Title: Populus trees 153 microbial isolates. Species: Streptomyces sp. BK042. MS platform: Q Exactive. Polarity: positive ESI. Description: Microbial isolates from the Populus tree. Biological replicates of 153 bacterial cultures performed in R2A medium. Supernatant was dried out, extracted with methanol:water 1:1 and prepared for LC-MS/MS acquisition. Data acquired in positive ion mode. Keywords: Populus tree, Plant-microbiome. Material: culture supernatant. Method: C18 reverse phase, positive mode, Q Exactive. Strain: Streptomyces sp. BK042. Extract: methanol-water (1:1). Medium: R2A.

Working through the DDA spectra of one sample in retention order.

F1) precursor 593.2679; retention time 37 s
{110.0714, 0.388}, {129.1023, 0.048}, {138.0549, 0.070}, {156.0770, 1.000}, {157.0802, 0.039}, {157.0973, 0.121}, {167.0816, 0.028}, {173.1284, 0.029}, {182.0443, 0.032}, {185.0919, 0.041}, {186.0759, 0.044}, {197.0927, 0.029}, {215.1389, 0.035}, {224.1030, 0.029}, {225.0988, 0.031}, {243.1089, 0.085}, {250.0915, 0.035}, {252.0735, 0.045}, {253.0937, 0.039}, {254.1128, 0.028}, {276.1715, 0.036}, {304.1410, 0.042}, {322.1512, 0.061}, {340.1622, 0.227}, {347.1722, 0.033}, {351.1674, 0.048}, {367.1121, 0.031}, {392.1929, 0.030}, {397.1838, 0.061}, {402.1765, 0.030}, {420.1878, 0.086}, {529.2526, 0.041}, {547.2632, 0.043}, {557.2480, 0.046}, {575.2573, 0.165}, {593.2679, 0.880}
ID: Likely formula C25H36N8O9 ([M+H]+, ion C25H37N8O9+). Class: Polypeptides. Estimated probability 0.96.
Fragment ions: 110.0714: C5H8N3+ | 129.1023: C6H13N2O+ | 138.0549: C7H8NO2+ | 156.0770: C6H10N3O2+ | 157.0973: C7H13N2O2+ | 185.0919: C8H13N2O3+ | 186.0759: C8H12NO4+ | 243.1089: C9H15N4O4+ | 252.0735: C9H10N5O4+ | 304.1410: C14H18N5O3+ | 340.1622: C14H22N5O5+ | 397.1838: C16H25N6O6+ | 420.1878: C19H26N5O6+ | 529.2526: C24H33N8O6+ (CH2O2 + H2O lost) | 547.2632: C24H35N8O7+ (CH2O2 lost) | 557.2480: C25H33N8O7+ (2 H2O lost) | 575.2573: C25H35N8O8+ (H2O lost) | 593.2679: C25H37N8O9+ (precursor)

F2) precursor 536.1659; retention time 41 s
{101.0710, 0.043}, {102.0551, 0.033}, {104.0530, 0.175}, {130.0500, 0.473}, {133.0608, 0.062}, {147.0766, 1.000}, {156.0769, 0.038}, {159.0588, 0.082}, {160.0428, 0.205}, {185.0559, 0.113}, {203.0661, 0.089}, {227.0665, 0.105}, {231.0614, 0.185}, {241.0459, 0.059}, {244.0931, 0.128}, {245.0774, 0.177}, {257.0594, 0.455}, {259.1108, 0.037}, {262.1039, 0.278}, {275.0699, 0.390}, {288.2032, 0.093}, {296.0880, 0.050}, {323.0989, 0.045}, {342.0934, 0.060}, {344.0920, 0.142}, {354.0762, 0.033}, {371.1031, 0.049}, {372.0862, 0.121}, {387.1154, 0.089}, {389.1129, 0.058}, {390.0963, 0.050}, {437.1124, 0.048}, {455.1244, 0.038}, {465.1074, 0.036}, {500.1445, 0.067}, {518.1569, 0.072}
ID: Likely formula C19H29N5O11S ([M+H]+, ion C19H30N5O11S+). Class: Polypeptides. Estimated probability 0.98.
Fragment ions: 101.0710: C4H9N2O+ | 104.0530: C4H10NS+ | 130.0500: C5H8NO3+ | 133.0608: C4H9N2O3+ | 147.0766: C5H11N2O3+ | 159.0588: C6H11N2OS+ | 160.0428: C6H10NO2S+ | 185.0559: C7H9N2O4+ | 203.0661: C7H11N2O5+ | 227.0665: C9H11N2O5+ | 231.0614: C8H11N2O6+ | 241.0459: C9H9N2O6+ | 244.0931: C9H14N3O5+ | 245.0774: C9H13N2O6+ | 262.1039: C9H16N3O6+ | 288.2032: C12H26N5O3+ | 296.0880: C12H14N3O6+ | 323.0989: C13H15N4O6+ | 342.0934: C13H16N3O8+ | 344.0920: C13H18N3O6S+ | 371.1031: C14H19N4O6S+ | 372.0862: C14H18N3O7S+ | 387.1154: C14H19N4O9+ | 390.0963: C14H20N3O8S+ | 500.1445: C19H26N5O9S+ (2 H2O lost) | 518.1569: C19H28N5O10S+ (H2O lost)

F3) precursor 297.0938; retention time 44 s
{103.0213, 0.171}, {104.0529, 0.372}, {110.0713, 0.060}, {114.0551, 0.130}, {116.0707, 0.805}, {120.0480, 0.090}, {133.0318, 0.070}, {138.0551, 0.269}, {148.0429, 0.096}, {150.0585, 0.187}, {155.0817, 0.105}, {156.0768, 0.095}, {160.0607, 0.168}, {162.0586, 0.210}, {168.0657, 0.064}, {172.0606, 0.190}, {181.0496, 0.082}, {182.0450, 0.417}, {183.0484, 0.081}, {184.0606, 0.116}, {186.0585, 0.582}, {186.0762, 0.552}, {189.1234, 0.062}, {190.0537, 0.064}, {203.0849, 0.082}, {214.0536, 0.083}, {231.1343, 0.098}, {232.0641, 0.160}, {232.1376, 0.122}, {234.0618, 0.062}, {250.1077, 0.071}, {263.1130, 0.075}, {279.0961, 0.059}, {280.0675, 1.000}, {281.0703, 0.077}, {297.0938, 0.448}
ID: Likely formula C10H20N2O4S2 ([M+H]+, ion C10H21N2O4S2+). Estimated probability 0.98.
Fragment ions: 103.0213: C4H7OS+ | 104.0529: C4H10NS+ | 114.0551: C5H8NO2+ | 116.0707: C5H10NO2+ | 120.0480: C4H10NOS+ | 133.0318: C5H9O2S+ | 138.0551: C7H8NO2+ | 148.0429: C5H10NO2S+ | 150.0585: C5H12NO2S+ | 155.0817: C7H11N2O2+ | 160.0607: C6H10NO4+ | 162.0586: C6H12NO2S+ | 168.0657: C8H10NO3+ | 172.0606: C7H10NO4+ | 186.0585: C8H12NO2S+ | 186.0762: C8H12NO4+ | 189.1234: C8H17N2O3+ | 190.0537: C7H12NO3S+ | 203.0849: C8H15N2O2S+ (C2H6O2S lost) | 214.0536: C9H12NO3S+ (CH9NOS lost) | 231.1343: C10H19N2O4+ (H2S2 lost) | 232.0641: C9H14NO4S+ (CH7NS lost) | 234.0618: C9H16NO2S2+ (CH5NO2 lost) | 280.0675: C10H18NO4S2+ (NH3 lost) | 297.0938: C10H21N2O4S2+ (precursor)

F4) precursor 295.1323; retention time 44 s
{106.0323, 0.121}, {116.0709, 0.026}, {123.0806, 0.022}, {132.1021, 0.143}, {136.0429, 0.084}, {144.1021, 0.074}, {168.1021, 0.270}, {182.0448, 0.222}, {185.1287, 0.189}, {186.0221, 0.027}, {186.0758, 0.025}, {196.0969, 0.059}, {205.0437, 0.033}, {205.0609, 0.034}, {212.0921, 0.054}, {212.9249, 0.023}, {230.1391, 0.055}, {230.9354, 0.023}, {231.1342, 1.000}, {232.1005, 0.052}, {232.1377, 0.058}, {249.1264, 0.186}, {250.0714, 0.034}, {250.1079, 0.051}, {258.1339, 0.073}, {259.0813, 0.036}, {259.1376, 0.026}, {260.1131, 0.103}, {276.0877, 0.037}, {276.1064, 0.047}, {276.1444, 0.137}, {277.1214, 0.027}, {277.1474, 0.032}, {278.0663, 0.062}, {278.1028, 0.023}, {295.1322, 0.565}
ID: Likely formula C11H22N2O5S ([M+H]+, ion C11H23N2O5S+). Class: Carboxylic acids and derivatives. Estimated probability 0.97.
Fragment ions: 106.0323: C3H8NOS+ | 132.1021: C6H14NO2+ | 136.0429: C4H10NO2S+ | 144.1021: C7H14NO2+ | 168.1021: C9H14NO2+ | 185.1287: C9H17N2O2+ | 196.0969: C10H14NO3+ (CH9NO2S lost) | 212.0921: C10H14NO4+ (CH9NOS lost) | 230.1391: C11H20NO4+ (H3NOS lost) | 231.1342: C10H19N2O4+ (CH4OS lost) | 232.1005: C10H18NO3S+ (CH5NO2 lost) | 249.1264: C10H21N2O3S+ (CH2O2 lost) | 295.1322: C11H23N2O5S+ (precursor)

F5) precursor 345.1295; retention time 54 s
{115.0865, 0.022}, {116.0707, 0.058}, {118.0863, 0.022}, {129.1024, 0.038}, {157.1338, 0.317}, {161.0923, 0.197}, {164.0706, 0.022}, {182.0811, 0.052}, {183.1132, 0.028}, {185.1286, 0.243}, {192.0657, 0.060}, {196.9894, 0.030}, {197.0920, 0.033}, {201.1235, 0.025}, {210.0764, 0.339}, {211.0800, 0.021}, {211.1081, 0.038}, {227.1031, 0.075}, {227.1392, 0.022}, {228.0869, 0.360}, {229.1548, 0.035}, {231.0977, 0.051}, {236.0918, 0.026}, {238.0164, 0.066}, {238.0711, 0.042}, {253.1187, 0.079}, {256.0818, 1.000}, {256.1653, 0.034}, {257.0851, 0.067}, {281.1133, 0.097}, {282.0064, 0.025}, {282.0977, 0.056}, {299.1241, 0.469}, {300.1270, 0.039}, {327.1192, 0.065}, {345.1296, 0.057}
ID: Likely formula C14H20N2O8 ([M+H]+, ion C14H21N2O8+). Class: Carboxylic acids and derivatives. Estimated probability 0.95.
Fragment ions: 116.0707: C5H10NO2+ | 157.1338: C8H17N2O+ | 161.0923: C6H13N2O3+ | 182.0811: C9H12NO3+ | 185.1286: C9H17N2O2+ | 192.0657: C10H10NO3+ | 210.0764: C10H12NO4+ | 227.1031: C10H15N2O4+ | 228.0869: C10H14NO5+ | 231.0977: C9H15N2O5+ | 238.0711: C11H12NO5+ | 253.1187: C12H17N2O4+ (C2H4O4 lost) | 256.0818: C11H14NO6+ (C3H7NO2 lost) | 281.1133: C13H17N2O5+ (CH2O2 + H2O lost) | 282.0977: C13H16NO6+ (CH5NO2 lost) | 299.1241: C13H19N2O6+ (CH2O2 lost) | 327.1192: C14H19N2O7+ (H2O lost) | 345.1296: C14H21N2O8+ (precursor)

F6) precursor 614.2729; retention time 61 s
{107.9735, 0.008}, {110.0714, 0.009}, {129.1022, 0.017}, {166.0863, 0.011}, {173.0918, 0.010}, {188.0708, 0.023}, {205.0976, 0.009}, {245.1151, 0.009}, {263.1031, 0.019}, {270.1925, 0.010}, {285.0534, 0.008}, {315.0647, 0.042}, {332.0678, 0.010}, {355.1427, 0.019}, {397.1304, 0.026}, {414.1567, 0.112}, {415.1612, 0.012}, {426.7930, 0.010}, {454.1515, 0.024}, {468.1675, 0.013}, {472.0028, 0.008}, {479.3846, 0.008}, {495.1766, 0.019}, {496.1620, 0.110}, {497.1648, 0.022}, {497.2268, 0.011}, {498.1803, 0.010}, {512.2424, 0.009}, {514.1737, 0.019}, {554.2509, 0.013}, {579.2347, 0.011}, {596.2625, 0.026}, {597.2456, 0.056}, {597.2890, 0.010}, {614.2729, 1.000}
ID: C29H37FN7O7+ fits the precursor and fragments; [M+H]+ of C29H36FN7O7. Structure not assigned.
Fragment ions: 110.0714: C5H8N3+ | 129.1022: C6H13N2O+ | 166.0863: C9H12NO2+ | 173.0918: C7H13N2O3+ | 188.0708: C11H10NO2+ | 270.1925: C12H24N5O2+ | 285.0534: C12H6FN6O2+ | 397.1304: C20H18FN4O4+ | 454.1515: C22H21FN5O5+ | 495.1766: C24H25N5O7+• | 496.1620: C24H23FN5O6+ | 514.1737: C24H25FN5O7+ | 554.2509: C27H33FN7O5+ (C2H4O2 lost) | 579.2347: C29H32FN6O6+ (H2O + NH3 lost) | 596.2625: C29H35FN7O6+ (H2O lost) | 597.2456: C29H34FN6O7+ (NH3 lost) | 614.2729: C29H37FN7O7+ (precursor)

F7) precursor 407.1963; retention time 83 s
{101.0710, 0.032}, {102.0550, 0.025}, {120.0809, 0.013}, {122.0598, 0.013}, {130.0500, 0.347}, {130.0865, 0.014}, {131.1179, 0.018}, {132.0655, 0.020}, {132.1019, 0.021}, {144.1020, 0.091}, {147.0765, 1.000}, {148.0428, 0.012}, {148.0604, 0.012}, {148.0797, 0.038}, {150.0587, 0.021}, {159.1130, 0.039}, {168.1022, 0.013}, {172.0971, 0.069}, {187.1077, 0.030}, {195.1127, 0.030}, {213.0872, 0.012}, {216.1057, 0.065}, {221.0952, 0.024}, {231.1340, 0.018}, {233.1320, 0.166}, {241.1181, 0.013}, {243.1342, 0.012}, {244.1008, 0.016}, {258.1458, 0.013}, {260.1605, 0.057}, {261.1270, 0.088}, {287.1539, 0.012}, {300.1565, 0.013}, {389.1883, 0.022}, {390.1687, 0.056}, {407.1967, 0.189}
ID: Likely formula C16H30N4O6S ([M+H]+, ion C16H31N4O6S+). Estimated probability 0.96.
Fragment ions: 130.0500: C5H8NO3+ | 144.1020: C7H14NO2+ | 147.0765: C5H11N2O3+ | 172.0971: C8H14NO3+ | 216.1057: C10H18NO2S+ | 233.1320: C10H21N2O2S+ | 260.1605: C11H22N3O4+ | 261.1270: C11H21N2O3S+ | 390.1687: C16H28N3O6S+ (NH3 lost) | 407.1967: C16H31N4O6S+ (precursor)

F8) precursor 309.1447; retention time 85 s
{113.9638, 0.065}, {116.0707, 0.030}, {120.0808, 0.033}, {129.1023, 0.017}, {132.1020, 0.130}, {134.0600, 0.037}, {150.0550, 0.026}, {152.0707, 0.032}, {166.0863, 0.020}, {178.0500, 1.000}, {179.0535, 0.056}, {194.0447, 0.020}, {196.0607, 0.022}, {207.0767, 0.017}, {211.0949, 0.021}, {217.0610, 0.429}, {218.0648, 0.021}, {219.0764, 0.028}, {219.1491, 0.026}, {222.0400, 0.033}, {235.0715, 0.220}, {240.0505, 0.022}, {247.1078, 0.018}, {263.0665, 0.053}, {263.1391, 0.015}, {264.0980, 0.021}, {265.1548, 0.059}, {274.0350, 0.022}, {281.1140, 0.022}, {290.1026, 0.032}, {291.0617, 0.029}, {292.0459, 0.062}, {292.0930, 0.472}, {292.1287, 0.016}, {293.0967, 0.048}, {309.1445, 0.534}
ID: Likely formula C15H20N2O5 ([M+H]+, ion C15H21N2O5+). Class: Carboxylic acids and derivatives. Estimated probability 0.96.
Fragment ions: 132.1020: C6H14NO2+ | 178.0500: C9H8NO3+ | 235.0715: C11H11N2O4+ (C4H10O lost) | 265.1548: C14H21N2O3+ (CO2 lost) | 309.1445: C15H21N2O5+ (precursor)

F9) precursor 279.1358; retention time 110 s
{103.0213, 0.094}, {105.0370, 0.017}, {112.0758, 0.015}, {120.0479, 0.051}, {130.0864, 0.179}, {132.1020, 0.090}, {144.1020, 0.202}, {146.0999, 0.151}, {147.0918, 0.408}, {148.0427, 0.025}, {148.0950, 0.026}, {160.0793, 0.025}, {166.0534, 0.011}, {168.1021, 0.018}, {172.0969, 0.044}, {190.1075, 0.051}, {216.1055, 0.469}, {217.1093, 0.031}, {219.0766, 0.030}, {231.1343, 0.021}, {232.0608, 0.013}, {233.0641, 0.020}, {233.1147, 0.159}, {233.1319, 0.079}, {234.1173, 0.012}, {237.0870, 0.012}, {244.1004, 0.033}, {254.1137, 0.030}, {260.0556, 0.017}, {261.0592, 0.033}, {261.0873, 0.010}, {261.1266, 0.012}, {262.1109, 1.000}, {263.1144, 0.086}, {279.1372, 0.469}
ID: Likely formula C11H22N2O4S ([M+H]+, ion C11H23N2O4S+). Estimated probability 0.99.
Fragment ions: 103.0213: C4H7OS+ | 120.0479: C4H10NOS+ | 130.0864: C6H12NO2+ | 132.1020: C6H14NO2+ | 144.1020: C7H14NO2+ | 146.0999: C7H16NS+ | 147.0918: C9H11N2+ | 172.0969: C8H14NO3+ | 190.1075: C8H16NO4+ (C3H7NS lost) | 216.1055: C10H18NO2S+ (CH5NO2 lost) | 233.1319: C10H21N2O2S+ (CH2O2 lost) | 262.1109: C11H20NO4S+ (NH3 lost) | 279.1372: C11H23N2O4S+ (precursor)

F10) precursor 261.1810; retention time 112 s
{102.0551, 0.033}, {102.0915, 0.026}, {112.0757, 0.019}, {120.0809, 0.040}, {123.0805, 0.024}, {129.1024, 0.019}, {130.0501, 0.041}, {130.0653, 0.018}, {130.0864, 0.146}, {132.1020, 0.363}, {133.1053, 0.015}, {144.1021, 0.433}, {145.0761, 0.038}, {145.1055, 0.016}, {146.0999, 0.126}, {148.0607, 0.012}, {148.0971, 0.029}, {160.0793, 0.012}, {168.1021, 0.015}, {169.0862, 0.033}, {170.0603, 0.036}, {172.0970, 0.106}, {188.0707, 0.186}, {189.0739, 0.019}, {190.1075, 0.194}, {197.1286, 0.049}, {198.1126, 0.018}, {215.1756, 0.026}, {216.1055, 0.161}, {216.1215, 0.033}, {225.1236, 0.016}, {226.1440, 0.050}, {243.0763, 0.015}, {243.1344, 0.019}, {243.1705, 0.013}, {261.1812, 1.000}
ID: Likely formula C12H24N2O4 ([M+H]+, ion C12H25N2O4+). Estimated probability 0.96.
Fragment ions: 102.0551: C4H8NO2+ | 102.0915: C5H12NO+ | 112.0757: C6H10NO+ | 120.0809: C8H10N+ | 123.0805: C8H11O+ | 129.1024: C6H13N2O+ | 130.0501: C5H8NO3+ | 130.0653: C9H8N+ | 130.0864: C6H12NO2+ | 132.1020: C6H14NO2+ | 144.1021: C7H14NO2+ | 145.0761: C9H9N2+ | 148.0971: C6H14NO3+ | 169.0862: C9H13O3+ (C3H12N2O lost) | 172.0970: C8H14NO3+ (C4H11NO lost) | 190.1075: C8H16NO4+ (C4H9N lost) | 197.1286: C10H17N2O2+ (C2H8O2 lost) | 198.1126: C10H16NO3+ (C2H9NO lost) | 215.1756: C11H23N2O2+ (CH2O2 lost) | 226.1440: C12H20NO3+ (H2O + NH3 lost) | 261.1812: C12H25N2O4+ (precursor)

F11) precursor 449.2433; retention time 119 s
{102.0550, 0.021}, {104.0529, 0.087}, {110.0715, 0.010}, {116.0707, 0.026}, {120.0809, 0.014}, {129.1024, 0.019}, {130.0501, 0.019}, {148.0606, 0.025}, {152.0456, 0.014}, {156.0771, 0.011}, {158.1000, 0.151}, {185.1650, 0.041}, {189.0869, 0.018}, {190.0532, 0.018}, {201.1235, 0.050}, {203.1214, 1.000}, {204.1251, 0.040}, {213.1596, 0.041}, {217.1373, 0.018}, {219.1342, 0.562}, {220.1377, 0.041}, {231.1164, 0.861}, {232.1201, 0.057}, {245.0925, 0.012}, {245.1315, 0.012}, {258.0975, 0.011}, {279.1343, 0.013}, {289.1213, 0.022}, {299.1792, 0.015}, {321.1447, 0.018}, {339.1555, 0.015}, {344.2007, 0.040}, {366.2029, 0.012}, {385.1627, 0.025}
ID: Likely formula C19H36N4O6S ([M+H]+, ion C19H37N4O6S+). Estimated probability 0.99.
Fragment ions: 104.0529: C4H10NS+ | 158.1000: C8H16NS+ | 185.1650: C10H21N2O+ | 201.1235: C9H17N2O3+ | 203.1214: C9H19N2OS+ | 213.1596: C11H21N2O2+ | 219.1342: C9H19N2O4+ | 344.2007: C16H30N3O3S+

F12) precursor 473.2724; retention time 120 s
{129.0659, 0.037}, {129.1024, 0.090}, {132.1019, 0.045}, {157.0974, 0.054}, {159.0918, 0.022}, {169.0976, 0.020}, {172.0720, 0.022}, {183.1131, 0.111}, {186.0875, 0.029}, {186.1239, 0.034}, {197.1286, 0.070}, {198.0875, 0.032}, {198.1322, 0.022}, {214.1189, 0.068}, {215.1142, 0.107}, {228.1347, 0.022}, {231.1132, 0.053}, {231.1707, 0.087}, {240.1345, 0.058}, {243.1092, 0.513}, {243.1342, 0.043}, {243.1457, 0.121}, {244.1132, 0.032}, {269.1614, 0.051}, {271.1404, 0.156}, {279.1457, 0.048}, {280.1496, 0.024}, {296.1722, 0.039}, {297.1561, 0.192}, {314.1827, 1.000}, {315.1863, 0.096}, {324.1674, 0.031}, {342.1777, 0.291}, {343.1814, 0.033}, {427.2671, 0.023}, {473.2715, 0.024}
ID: Likely formula C20H36N6O7 ([M+H]+, ion C20H37N6O7+). Estimated probability 0.98.
Fragment ions: 129.1024: C6H13N2O+ | 132.1019: C6H14NO2+ | 157.0974: C7H13N2O2+ | 183.1131: C9H15N2O2+ | 197.1286: C10H17N2O2+ | 214.1189: C9H16N3O3+ | 215.1142: C8H15N4O3+ | 231.1132: C13H15N2O2+ | 231.1707: C11H23N2O3+ | 240.1345: C11H18N3O3+ | 243.1092: C9H15N4O4+ | 243.1342: C11H19N2O4+ | 243.1457: C10H19N4O3+ | 269.1614: C12H21N4O3+ | 271.1404: C11H19N4O4+ | 279.1457: C13H19N4O3+ | 297.1561: C13H21N4O4+ | 314.1827: C13H24N5O4+ | 342.1777: C14H24N5O5+ | 473.2715: C20H37N6O7+ (precursor)

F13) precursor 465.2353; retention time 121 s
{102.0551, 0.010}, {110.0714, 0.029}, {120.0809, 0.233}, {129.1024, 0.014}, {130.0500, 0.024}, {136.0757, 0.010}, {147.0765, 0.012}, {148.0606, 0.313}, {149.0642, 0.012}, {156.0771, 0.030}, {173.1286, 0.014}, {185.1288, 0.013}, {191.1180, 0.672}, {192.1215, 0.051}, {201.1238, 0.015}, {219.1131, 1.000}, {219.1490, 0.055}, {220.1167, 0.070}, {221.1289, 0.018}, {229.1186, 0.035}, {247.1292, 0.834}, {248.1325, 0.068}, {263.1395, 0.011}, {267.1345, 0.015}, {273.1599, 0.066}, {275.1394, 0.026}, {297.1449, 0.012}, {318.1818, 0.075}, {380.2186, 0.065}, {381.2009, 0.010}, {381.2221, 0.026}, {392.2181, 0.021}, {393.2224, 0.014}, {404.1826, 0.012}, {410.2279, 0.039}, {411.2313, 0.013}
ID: Likely formula C22H32N4O7 ([M+H]+, ion C22H33N4O7+). Class: Polypeptides. Estimated probability 1.00.
Structure candidates for C22H32N4O7 [M+H]+, most likely first: CC(N)C(=O)NC(Cc1ccccc1)C(=O)NC(C(=O)NC(CCC(=O)O)C(=O)O)C(C)C (in silico), p=12% | none of these, p=88%
Fragment ions: 120.0809: C8H10N+ | 148.0606: C5H10NO4+ | 191.1180: C11H15N2O+ | 219.1131: C12H15N2O2+ | 219.1490: C13H19N2O+ | 247.1292: C10H19N2O5+ | 273.1599: C16H21N2O2+ | 318.1818: C17H24N3O3+ | 380.2186: C19H30N3O5+ (C3H3NO2 lost)

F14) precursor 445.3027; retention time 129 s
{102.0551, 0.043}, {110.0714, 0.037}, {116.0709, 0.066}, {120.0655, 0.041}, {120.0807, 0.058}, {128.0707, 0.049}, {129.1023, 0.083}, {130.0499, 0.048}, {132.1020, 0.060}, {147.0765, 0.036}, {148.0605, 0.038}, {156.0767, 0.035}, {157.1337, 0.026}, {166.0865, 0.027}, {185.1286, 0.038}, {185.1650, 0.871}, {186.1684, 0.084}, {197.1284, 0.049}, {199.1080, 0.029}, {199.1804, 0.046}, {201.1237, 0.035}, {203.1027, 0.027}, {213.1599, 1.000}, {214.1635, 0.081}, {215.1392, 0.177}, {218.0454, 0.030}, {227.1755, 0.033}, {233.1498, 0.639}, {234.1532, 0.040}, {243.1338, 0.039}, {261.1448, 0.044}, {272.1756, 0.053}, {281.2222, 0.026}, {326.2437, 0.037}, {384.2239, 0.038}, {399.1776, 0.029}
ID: Likely formula C21H40N4O6 ([M+H]+, ion C21H41N4O6+). Estimated probability 0.96.
Fragment ions: 102.0551: C4H8NO2+ | 116.0709: C5H10NO2+ | 120.0655: C4H10NO3+ | 120.0807: C8H10N+ | 128.0707: C6H10NO2+ | 129.1023: C6H13N2O+ | 130.0499: C5H8NO3+ | 132.1020: C6H14NO2+ | 185.1650: C10H21N2O+ | 197.1284: C10H17N2O2+ | 199.1804: C11H23N2O+ | 213.1599: C11H21N2O2+ | 215.1392: C10H19N2O3+ | 233.1498: C10H21N2O4+ | 261.1448: C11H21N2O5+

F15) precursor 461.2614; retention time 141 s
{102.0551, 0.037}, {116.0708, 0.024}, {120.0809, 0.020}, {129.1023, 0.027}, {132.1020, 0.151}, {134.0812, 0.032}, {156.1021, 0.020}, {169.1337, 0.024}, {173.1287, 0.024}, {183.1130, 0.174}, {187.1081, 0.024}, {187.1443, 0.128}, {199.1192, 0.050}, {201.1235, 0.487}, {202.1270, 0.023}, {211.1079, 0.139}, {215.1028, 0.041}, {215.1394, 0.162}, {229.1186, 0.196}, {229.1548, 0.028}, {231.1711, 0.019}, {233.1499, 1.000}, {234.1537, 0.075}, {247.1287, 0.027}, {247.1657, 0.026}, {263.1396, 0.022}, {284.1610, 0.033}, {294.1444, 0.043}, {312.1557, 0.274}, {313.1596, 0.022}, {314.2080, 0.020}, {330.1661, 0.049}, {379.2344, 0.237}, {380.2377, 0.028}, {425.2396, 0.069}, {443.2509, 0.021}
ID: Likely formula C20H36N4O8 ([M+H]+, ion C20H37N4O8+). Estimated probability 1.00.
Fragment ions: 132.1020: C6H14NO2+ | 183.1130: C9H15N2O2+ | 187.1443: C9H19N2O2+ | 199.1192: C8H15N4O2+ | 201.1235: C9H17N2O3+ | 211.1079: C10H15N2O3+ | 215.1028: C9H15N2O4+ | 215.1394: C10H19N2O3+ | 229.1186: C10H17N2O4+ | 233.1499: C10H21N2O4+ | 312.1557: C14H22N3O5+ | 330.1661: C14H24N3O6+ | 425.2396: C20H33N4O6+ (2 H2O lost)

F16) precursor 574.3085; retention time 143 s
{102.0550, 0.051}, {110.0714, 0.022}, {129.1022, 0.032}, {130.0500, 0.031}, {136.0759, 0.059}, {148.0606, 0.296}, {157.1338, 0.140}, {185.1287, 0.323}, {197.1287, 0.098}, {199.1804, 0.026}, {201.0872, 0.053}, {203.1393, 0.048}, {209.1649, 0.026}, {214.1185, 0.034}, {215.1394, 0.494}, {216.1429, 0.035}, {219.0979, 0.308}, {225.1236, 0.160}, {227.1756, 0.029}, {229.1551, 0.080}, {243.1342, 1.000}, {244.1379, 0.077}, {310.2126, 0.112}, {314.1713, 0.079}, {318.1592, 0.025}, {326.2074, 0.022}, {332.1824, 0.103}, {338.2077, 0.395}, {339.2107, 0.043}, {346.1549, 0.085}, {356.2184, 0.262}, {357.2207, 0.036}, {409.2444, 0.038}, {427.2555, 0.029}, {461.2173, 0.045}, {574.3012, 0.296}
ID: Likely formula C25H43N5O10 ([M+H]+, ion C25H44N5O10+). Class: Polypeptides. Estimated probability 0.99.
Fragment ions: 102.0550: C4H8NO2+ | 136.0759: C8H10NO+ | 148.0606: C5H10NO4+ | 157.1338: C8H17N2O+ | 185.1287: C9H17N2O2+ | 197.1287: C10H17N2O2+ | 201.0872: C8H13N2O4+ | 203.1393: C9H19N2O3+ | 215.1394: C10H19N2O3+ | 219.0979: C8H15N2O5+ | 225.1236: C11H17N2O3+ | 229.1551: C11H21N2O3+ | 243.1342: C11H19N2O4+ | 310.2126: C16H28N3O3+ | 314.1713: C14H24N3O5+ | 332.1824: C14H26N3O6+ | 338.2077: C17H28N3O4+ | 356.2184: C17H30N3O5+

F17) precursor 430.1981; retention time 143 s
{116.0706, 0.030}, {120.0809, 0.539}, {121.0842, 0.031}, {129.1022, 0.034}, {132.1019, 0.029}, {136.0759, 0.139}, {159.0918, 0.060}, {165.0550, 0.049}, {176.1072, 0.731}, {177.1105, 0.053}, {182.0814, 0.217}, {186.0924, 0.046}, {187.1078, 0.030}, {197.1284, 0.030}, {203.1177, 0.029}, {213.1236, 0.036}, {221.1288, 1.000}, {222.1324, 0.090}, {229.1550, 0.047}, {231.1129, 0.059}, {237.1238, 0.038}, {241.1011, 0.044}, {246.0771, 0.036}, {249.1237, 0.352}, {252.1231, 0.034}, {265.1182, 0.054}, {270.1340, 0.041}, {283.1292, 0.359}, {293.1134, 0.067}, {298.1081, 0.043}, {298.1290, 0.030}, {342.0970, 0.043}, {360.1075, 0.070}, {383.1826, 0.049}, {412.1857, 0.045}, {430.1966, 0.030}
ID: Likely formula C22H27N3O6 ([M+H]+, ion C22H28N3O6+). Class: Carboxylic acids and derivatives. Estimated probability 0.94.
Structure candidates for C22H27N3O6 [M+H]+, most likely first: Phe-Thr-Tyr, CC(O)C(NC(=O)C(N)Cc1ccccc1)C(=O)NC(Cc1ccc(O)cc1)C(=O)O, p=49% | none of these, p=51%
Fragment ions: 120.0809: C8H10N+ | 136.0759: C8H10NO+ | 159.0918: C10H11N2+ | 165.0550: C9H9O3+ | 176.1072: C11H14NO+ | 182.0814: C9H12NO3+ | 186.0924: C12H12NO+ | 221.1288: C12H17N2O2+ | 229.1550: C11H21N2O3+ | 231.1129: C13H15N2O2+ | 241.1011: C19H13+ | 249.1237: C13H17N2O3+ | 265.1182: C13H17N2O4+ | 270.1340: C13H20NO5+ | 283.1292: C13H19N2O5+ | 293.1134: C14H17N2O5+ | 298.1081: C17H16NO4+ | 342.0970: C18H16NO6+ (C4H12N2 lost) | 412.1857: C22H26N3O5+ (H2O lost) | 430.1966: C22H28N3O6+ (precursor)

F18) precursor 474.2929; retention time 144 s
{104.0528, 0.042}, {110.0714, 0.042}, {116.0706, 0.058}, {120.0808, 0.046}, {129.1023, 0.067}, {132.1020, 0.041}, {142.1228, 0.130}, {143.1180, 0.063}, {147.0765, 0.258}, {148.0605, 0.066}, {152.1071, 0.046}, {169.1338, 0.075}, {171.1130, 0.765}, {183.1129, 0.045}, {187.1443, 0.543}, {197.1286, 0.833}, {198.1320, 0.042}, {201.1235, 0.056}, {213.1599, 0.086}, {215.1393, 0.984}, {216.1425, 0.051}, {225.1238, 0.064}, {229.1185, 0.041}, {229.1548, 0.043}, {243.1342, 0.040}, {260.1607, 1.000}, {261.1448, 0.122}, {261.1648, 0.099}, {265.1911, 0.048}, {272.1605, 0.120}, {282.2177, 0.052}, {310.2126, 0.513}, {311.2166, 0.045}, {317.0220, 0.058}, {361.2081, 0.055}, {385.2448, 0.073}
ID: Likely formula C21H39N5O7 ([M+H]+, ion C21H40N5O7+). Class: Polypeptides. Estimated probability 0.98.
Fragment ions: 110.0714: C5H8N3+ | 116.0706: C5H10NO2+ | 120.0808: C8H10N+ | 129.1023: C6H13N2O+ | 132.1020: C6H14NO2+ | 142.1228: C8H16NO+ | 143.1180: C7H15N2O+ | 147.0765: C5H11N2O3+ | 148.0605: C5H10NO4+ | 152.1071: C9H14NO+ | 169.1338: C9H17N2O+ | 171.1130: C8H15N2O2+ | 183.1129: C9H15N2O2+ | 187.1443: C9H19N2O2+ | 197.1286: C10H17N2O2+ | 201.1235: C9H17N2O3+ | 213.1599: C11H21N2O2+ | 215.1393: C10H19N2O3+ | 225.1238: C11H17N2O3+ | 229.1185: C10H17N2O4+ | 229.1548: C11H21N2O3+ | 243.1342: C11H19N2O4+ | 260.1607: C11H22N3O4+ | 261.1448: C11H21N2O5+ | 265.1911: C15H25N2O2+ | 272.1605: C12H22N3O4+ | 282.2177: C15H28N3O2+ | 310.2126: C16H28N3O3+ | 361.2081: C15H29N4O6+ | 385.2448: C18H33N4O5+ (C3H7NO2 lost)
